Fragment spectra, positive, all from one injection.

add_spectrum(id="S1", charge="1+", selected_ion_mz=271.0317, mz=np.array([157.015, 156.011, 116.028, 110.060, 109.047, 108.044, 93.052, 92.049]), RelativeIntensity=np.array([5, 83, 13, 7, 7, 100, 6, 66]), label=["", "C6H6NO2S+", "C3H6N3S+", "C6H8NO+", "", "C6H6NO+", "", "C6H6N+"])
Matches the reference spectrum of sulfamethizole. Formula C9H10N4O2S2, ion [M+H]+, structure Cc1nnc(NS(=O)(=O)c2ccc(N)cc2)s1. Class: Benzene and substituted derivatives. It comes off at 3.3 min.

add_spectrum(id="S2", charge="1+", selected_ion_mz=285.0208, mz=np.array([157.014, 156.011, 130.016, 110.060, 109.047, 108.044, 93.052, 92.049, 65.039]), RelativeIntensity=np.array([5, 77, 10, 5, 6, 100, 4, 60, 4]), label=["", "C6H6NO2S+", "C4H5ClN3+", "C6H8NO+", "", "C6H6NO+", "", "C6H6N+", "C5H5+"])
Neutral formula C10H9ClN4O2S ([M+H]+); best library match Sulfachloropyridazine, SMILES Nc1ccc(S(=O)(=O)Nc2ccc(Cl)nn2)cc1. Belongs to Benzenoids / Benzene and substituted derivatives. It comes off at 3.7 min.

add_spectrum(id="S3", charge="1+", selected_ion_mz=233.1326, mz=np.array([233.132, 218.109, 217.101, 205.100, 204.092, 203.085, 192.091, 191.085, 178.078, 155.085, 117.070, 115.054, 105.069, 91.055]), RelativeIntensity=np.array([58, 100, 41, 52, 51, 75, 19, 73, 29, 24, 27, 19, 22, 32]), label=["C18H17+ precursor", "C17H14+•", "C17H13+", "", "", "C16H11+", "", "C15H11+", "C14H10+•", "C12H11+", "C9H9+", "C9H7+", "C8H9+", "C7H7+"])
The ion is C18H17+. Likely class: Dibenzocycloheptenes. It comes off at 5.2 min.

add_spectrum(id="S4", charge="1+", selected_ion_mz=278.1904, mz=np.array([278.190, 233.132, 218.109, 205.101, 204.093, 203.085, 192.091, 191.085, 179.085, 178.078, 155.085, 117.070, 105.070, 91.054]), RelativeIntensity=np.array([35, 74, 68, 56, 31, 31, 26, 100, 36, 28, 40, 69, 60, 49]), label=["C20H24N+ precursor", "C18H17+", "C17H14+•", "C16H13+", "C16H12+•", "", "", "C15H11+", "C14H11+", "C14H10+•", "C12H11+", "C9H9+", "C8H9+", "C7H7+"])
The ion is C20H24N+. Likely class: Dibenzocycloheptenes. It comes off at 5.2 min.

add_spectrum(id="S5", charge="1+", selected_ion_mz=300.1234, mz=np.array([269.100, 268.097, 212.107, 184.113]), RelativeIntensity=np.array([15, 100, 13, 6]), label=["", "C16H14NO3+", "C14H14NO+", "C13H14N+"])
Likely formula C17H17NO4 ([M+H]+, ion C17H18NO4+). Likely class: Coumarins and derivatives. It comes off at 5.7 min.
Structure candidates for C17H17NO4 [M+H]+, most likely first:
- COC(=O)c1cc2cc3c4c(c2oc1=O)CCCN4CCC3 (in silico): 20%
- something else: 80%

add_spectrum(id="S6", charge="1+", selected_ion_mz=268.0968, mz=np.array([268.096, 240.097, 221.852, 213.110, 212.107, 185.114, 184.112, 154.071]), RelativeIntensity=np.array([100, 3, 4, 8, 57, 16, 74, 3]), label=["C16H14NO3+ precursor", "", "", "", "C14H14NO+", "", "C13H14N+", ""])
The ion is C16H14NO3+. Likely class: Coumarins and derivatives. It comes off at 5.8 min.
Structure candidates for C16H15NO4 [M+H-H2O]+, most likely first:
- Coumarin 343, O=C(O)c1cc2cc3c4c(c2oc1=O)CCCN4CCC3: 30%
- something else: 70%

add_spectrum(id="S7", charge="1+", selected_ion_mz=268.0966, mz=np.array([268.097, 213.110, 212.107, 196.112, 185.115, 184.112]), RelativeIntensity=np.array([100, 7, 56, 3, 9, 67]), label=["C16H14NO3+ precursor", "", "C14H14NO+", "C14H14N+", "", "C13H14N+"])
The ion is C16H14NO3+. Likely class: Coumarins and derivatives. It comes off at 6.2 min.

add_spectrum(id="S8", charge="1+", selected_ion_mz=435.2951, mz=np.array([317.194, 261.132, 255.157, 217.107, 173.080, 163.134, 157.087, 156.074, 155.070, 145.123, 111.044, 107.071, 101.096, 89.060]), RelativeIntensity=np.array([11, 6, 5, 10, 22, 23, 14, 9, 100, 16, 20, 5, 10, 28]), label=["", "C12H21O6+", "", "C10H17O5+", "C8H13O4+", "C8H19O3+", "C8H13O3+", "", "C8H11O3+", "C8H17O2+", "C6H7O2+", "C4H11O3+", "C6H13O+", "C4H9O2+"])
Neutral formula C22H42O8 ([M+H]+); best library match Bis[2-(2-butoxyethoxy)ethyl] hexandioate, SMILES CCCCOCCOCCOC(=O)CCCCC(=O)OCCOCCOCCCC. It comes off at 7.2 min.

add_spectrum(id="S9", charge="1+", selected_ion_mz=153.1385, mz=np.array([153.139, 138.929, 125.108, 98.084, 96.083]), RelativeIntensity=np.array([100, 7, 11, 5, 7]), label=["C9H17N2+ precursor", "", "C7H13N2+", "", ""])
The ion is C9H17N2+. Likely class: Azepanes. It comes off at 7.8 min.

add_spectrum(id="S10", charge="1+", selected_ion_mz=475.2971, mz=np.array([364.177, 363.169, 308.110, 307.110, 252.050, 251.047]), RelativeIntensity=np.array([16, 62, 10, 100, 11, 66]), label=["", "", "", "C16H20O4P+", "", "C12H12O4P+"])
Likely formula C28H43O4P ([M+H]+, ion C28H44O4P+). Likely class: Organic phosphoric acids and derivatives. It comes off at 8.4 min.
Structure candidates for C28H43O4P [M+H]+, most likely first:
- bis(2,4-ditert-butylphenyl) hydrogen phosphate, CC(C)(C)c1ccc(OP(=O)(O)Oc2ccc(C(C)(C)C)cc2C(C)(C)C)c(C(C)(C)C)c1: 30%
- bis(2,6-ditert-butylphenyl) hydrogen phosphate, CC(C)(C)c1cccc(C(C)(C)C)c1OP(=O)(O)Oc1c(C(C)(C)C)cccc1C(C)(C)C: 7%
- CC(C)(C)CC(C)(C)c1ccc(OP(=O)(O)Oc2ccc(C(C)(C)CC(C)(C)C)cc2)cc1: 4%
- bis(3,5-ditert-butylphenyl) hydrogen phosphate, CC(C)(C)c1cc(OP(=O)(O)Oc2cc(C(C)(C)C)cc(C(C)(C)C)c2)cc(C(C)(C)C)c1: 3%
- something else: 56%

add_spectrum(id="S11", charge="1+", selected_ion_mz=640.5897, mz=np.array([640.590, 638.604, 312.298, 311.296, 285.268, 284.266, 283.263, 256.237, 255.232]), RelativeIntensity=np.array([17, 11, 10, 32, 4, 29, 100, 4, 34]), label=["C39H78NO5+ precursor", "", "", "C20H39O2+", "", "", "C18H35O2+", "", "C16H31O2+"])
Best ion formula, uncertain: C39H78NO5+. It comes off at 9.0 min.

add_spectrum(id="S12", charge="1+", selected_ion_mz=640.5871, mz=np.array([640.585, 312.297, 311.295, 284.266, 283.263, 255.232]), RelativeIntensity=np.array([33, 8, 38, 20, 100, 26]), label=["C39H78NO5+ precursor", "", "C20H39O2+", "", "C18H35O2+", "C16H31O2+"])
Best ion formula, uncertain: C39H78NO5+. It comes off at 9.5 min.

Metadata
Source given for the study: food metagenome
MS platform: maXis
Preparation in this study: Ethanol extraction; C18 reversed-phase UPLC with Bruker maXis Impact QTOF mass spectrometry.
Material: food
Method: C18 RP-UPLC, Bruker maXis Impact QTOF
Extract: ethanol
Project: ONR - Human Diet - QTOF
